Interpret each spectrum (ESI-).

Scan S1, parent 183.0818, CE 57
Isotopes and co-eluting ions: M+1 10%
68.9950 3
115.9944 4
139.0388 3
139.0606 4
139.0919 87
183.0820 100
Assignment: No confident match or formula. Elutes at 53 s.

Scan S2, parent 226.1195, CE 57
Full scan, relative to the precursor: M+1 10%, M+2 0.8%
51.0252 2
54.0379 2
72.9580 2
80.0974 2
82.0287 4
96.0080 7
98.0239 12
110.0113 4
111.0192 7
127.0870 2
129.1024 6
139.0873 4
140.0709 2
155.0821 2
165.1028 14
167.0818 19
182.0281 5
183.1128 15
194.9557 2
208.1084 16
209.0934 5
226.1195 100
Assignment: C10H16N3O3-; most likely C10H17N3O3 as [M-H]-. No structure assigned. Likely class: Carboxylic acids and derivatives. Elutes at 54 s.
Assigned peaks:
  m/z 82.0287 C4H4NO-
  m/z 96.0080 C4H2NO2-
  m/z 98.0239 C4H4NO2-
  m/z 111.0192 C4H3N2O2-
  m/z 127.0870 C6H11N2O- (loss of C4H5NO2)
  m/z 129.1024 C6H13N2O- (loss of C4H3NO2)
  m/z 139.0873 C7H11N2O- (loss of C3H5NO2)
  m/z 140.0709 C7H10NO2- (loss of C3H6N2O)
  m/z 155.0821 C7H11N2O2- (loss of C3H5NO)
  m/z 165.1028 C9H13N2O- (loss of CH3NO2)
  m/z 167.0818 C8H11N2O2- (loss of C2H5NO)
  m/z 183.1128 C9H15N2O2- (loss of HNCO)
  m/z 208.1084 C10H14N3O2- (loss of H2O)
  m/z 209.0934 C10H13N2O3- (loss of NH3)
  m/z 226.1195 C10H16N3O3- (precursor)
Chance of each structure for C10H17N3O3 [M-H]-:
  CC(C)CC1NC(=O)C(CC(N)=O)NC1=O 44%
  Cordycedipeptide A, CCC(C)C1NC(=O)C(CC(N)=O)NC1=O 21%
  not listed 35%

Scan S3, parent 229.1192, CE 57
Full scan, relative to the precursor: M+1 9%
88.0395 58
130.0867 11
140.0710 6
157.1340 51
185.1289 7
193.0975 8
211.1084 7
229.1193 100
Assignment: C10H17N2O4-; most likely C10H18N2O4 as [M-H]-. No structure assigned. Likely class: Carboxylic acids and derivatives. Elutes at 51 s.
Assigned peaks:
  m/z 88.0395 C3H6NO2-
  m/z 130.0867 C6H12NO2- (loss of C4H5NO2)
  m/z 140.0710 C7H10NO2- (loss of C3H7NO2)
  m/z 157.1340 C8H17N2O- (loss of C2O3)
  m/z 185.1289 C9H17N2O2- (loss of CO2)
  m/z 193.0975 C10H13N2O2- (loss of 2 H2O)
  m/z 211.1084 C10H15N2O3- (loss of H2O)
  m/z 229.1193 C10H17N2O4- (precursor)
Chance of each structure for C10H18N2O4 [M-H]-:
  2-[(2-formamido-4-methylpentanoyl)amino]propanoic acid, CC(C)CC(NC=O)C(=O)NC(C)C(=O)O 30%
  CCC(C)C(NC=O)C(=O)NC(C)C(=O)O (in silico) 8%
  not listed 62%

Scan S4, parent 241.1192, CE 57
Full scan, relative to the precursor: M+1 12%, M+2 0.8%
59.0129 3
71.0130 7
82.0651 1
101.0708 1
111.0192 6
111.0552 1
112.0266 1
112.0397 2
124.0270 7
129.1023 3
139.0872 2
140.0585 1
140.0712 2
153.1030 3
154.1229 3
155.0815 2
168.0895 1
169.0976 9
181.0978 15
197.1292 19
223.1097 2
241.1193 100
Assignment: The ion is C11H17N2O4-. Elutes at 54 s.
Assigned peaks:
  m/z 59.0129 C2H3O2-
  m/z 71.0130 C3H3O2-
  m/z 82.0651 C5H8N-
  m/z 101.0708 C4H9N2O-
  m/z 111.0192 C4H3N2O2-
  m/z 111.0552 C5H7N2O-
  m/z 112.0397 C5H6NO2-
  m/z 129.1023 C6H13N2O-
  m/z 139.0872 C7H11N2O-
  m/z 140.0712 C7H10NO2-
  m/z 153.1030 C8H13N2O- (loss of C3H4O3)
  m/z 154.1229 C9H16NO- (loss of C2HNO3)
  m/z 155.0815 C7H11N2O2- (loss of C4H6O2)
  m/z 169.0976 C8H13N2O2- (loss of C3H4O2)
  m/z 181.0978 C9H13N2O2- (loss of C2H4O2)
  m/z 197.1292 C10H17N2O2- (loss of CO2)
  m/z 241.1193 C11H17N2O4- (precursor)

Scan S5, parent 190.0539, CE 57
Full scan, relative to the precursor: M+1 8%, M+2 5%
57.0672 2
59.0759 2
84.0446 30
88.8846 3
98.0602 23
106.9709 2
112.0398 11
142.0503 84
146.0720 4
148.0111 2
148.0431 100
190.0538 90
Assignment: N-acetyl-dl-methionine, C7H13NO3S, [M-H]-, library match (level 2). SMILES CSCCC(N=C(C)O)C(=O)O Regioisomers cannot be ruled out by MS2. Elutes at 51 s.
Assigned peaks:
  m/z 84.0446 C4H6NO-
  m/z 98.0602 C5H8NO- (loss of C2H4O2S)
  m/z 112.0398 C5H6NO2- (loss of C2H6OS)
  m/z 142.0503 C6H8NO3- (loss of CH4S)
  m/z 148.0431 C5H10NO2S- (loss of C2H2O)
  m/z 190.0538 C7H12NO3S- (precursor)

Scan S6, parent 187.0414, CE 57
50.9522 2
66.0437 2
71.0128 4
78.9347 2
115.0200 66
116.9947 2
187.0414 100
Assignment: Not annotated. Elutes at 60 s.

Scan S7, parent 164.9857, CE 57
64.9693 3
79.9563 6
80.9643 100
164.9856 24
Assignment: C4H5O5S-; most likely C4H6O5S as [M-H]-. No structure assigned. Elutes at 50 s.
Assigned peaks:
  m/z 80.9643 HO3S- (loss of C4H4O2)
  m/z 164.9856 C4H5O5S- (precursor)
Chance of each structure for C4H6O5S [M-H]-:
  5-oxooxolane-3-sulfonic acid, O=C1CC(S(=O)(=O)O)CO1 20%
  5-oxooxolane-2-sulfonic acid, O=C1CCC(S(=O)(=O)O)O1 10%
  2-oxooxolane-3-sulfonic acid, O=C1OCCC1S(=O)(=O)O 4%
  not listed 66%

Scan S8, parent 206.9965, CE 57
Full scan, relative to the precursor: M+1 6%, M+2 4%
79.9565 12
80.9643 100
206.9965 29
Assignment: C6H7O6S-; most likely C6H8O6S as [M-H]-. No structure assigned. Elutes at 57 s.
Assigned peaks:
  m/z 80.9643 HO3S-
  m/z 206.9965 C6H7O6S- (precursor)
Chance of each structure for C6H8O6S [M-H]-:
  hydroxy-[5-(hydroxymethyl)furan-2-yl]methanesulfonic acid, O=S(=O)(O)C(O)c1ccc(CO)o1 31%
  2-(2,5-dioxooxolan-3-yl)ethanesulfonic acid, O=C1CC(CCS(=O)(=O)O)C(=O)O1 5%
  (4-methyl-2,5-dioxooxolan-3-yl)methanesulfonic acid, CC1C(=O)OC(=O)C1CS(=O)(=O)O 5%
  4.5-Dimethyl-3-hydroxy-2,5-dihydrofuran-2-one sulfate, CC1=C(OS(=O)(=O)O)C(=O)OC1C 3%
  not listed 56%

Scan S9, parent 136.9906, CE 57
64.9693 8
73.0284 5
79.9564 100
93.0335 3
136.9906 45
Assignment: C3H5O4S-; most likely C3H6O4S as [M-H]-. No structure assigned. Elutes at 57 s.
Assigned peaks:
  m/z 64.9693 HO2S- (loss of C3H4O2)
  m/z 73.0284 C3H5O2- (loss of O2S)
  m/z 136.9906 C3H5O4S- (precursor)
Chance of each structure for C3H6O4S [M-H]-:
  2-oxopropane-1-sulfonic acid, CC(=O)CS(=O)(=O)O 12%
  oxiran-2-ylmethanesulfonic acid, O=S(=O)(O)CC1CO1 4%
  not listed 84%

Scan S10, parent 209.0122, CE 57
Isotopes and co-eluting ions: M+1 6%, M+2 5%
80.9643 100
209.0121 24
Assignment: C6H9O6S-; most likely C6H10O6S as [M-H]-. No structure assigned. Elutes at 50 s.
Assigned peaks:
  m/z 80.9643 HO3S-
  m/z 209.0121 C6H9O6S- (precursor)

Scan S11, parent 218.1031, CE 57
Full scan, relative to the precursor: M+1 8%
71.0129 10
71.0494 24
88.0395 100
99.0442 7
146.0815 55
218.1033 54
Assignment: Putatively pantothenic acid (C9H17NO5, [M-H]-): C(=O)(NCCC(=O)O)C(O)C(C)(C)CO Stereochemistry is not determined. Elutes at 55 s.
Assigned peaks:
  m/z 71.0129 C3H3O2-
  m/z 71.0494 C4H7O- from *C(C)(C)CO
  m/z 88.0395 C3H6NO2-
  m/z 99.0442 C5H7O2-
  m/z 146.0815 C6H12NO3- from *NC(=O)C(O)C(C)(C)CO
  m/z 218.1033 C9H16NO5- (precursor)

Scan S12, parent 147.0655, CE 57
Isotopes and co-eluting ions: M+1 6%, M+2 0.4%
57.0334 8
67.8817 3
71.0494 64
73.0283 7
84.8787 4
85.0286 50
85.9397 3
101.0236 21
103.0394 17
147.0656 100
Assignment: The ion is C6H11O4-. Elutes at 56 s.
Assigned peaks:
  m/z 57.0334 C3H5O- (loss of C3H6O3)
  m/z 71.0494 C4H7O- (loss of C2H4O3)
  m/z 73.0283 C3H5O2- (loss of C3H6O2)
  m/z 85.0286 C4H5O2- (loss of C2H6O2)
  m/z 101.0236 C4H5O3- (loss of C2H6O)
  m/z 103.0394 C4H7O3- (loss of C2H4O)
  m/z 147.0656 C6H11O4- (precursor)

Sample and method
Acquired on: Thermo Q Exactive HF hybrid Orbitrap
Study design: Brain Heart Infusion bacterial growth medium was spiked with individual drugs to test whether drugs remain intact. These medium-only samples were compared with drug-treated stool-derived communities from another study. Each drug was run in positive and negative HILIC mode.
Sample metadata: run type: pooled QC; sample source: bacterial growth media; chromatography: HILIC; ACQUITY UPLC BEH Amide (150 x 2.1mm,1.7um); factor: Pool; material: Media
Title: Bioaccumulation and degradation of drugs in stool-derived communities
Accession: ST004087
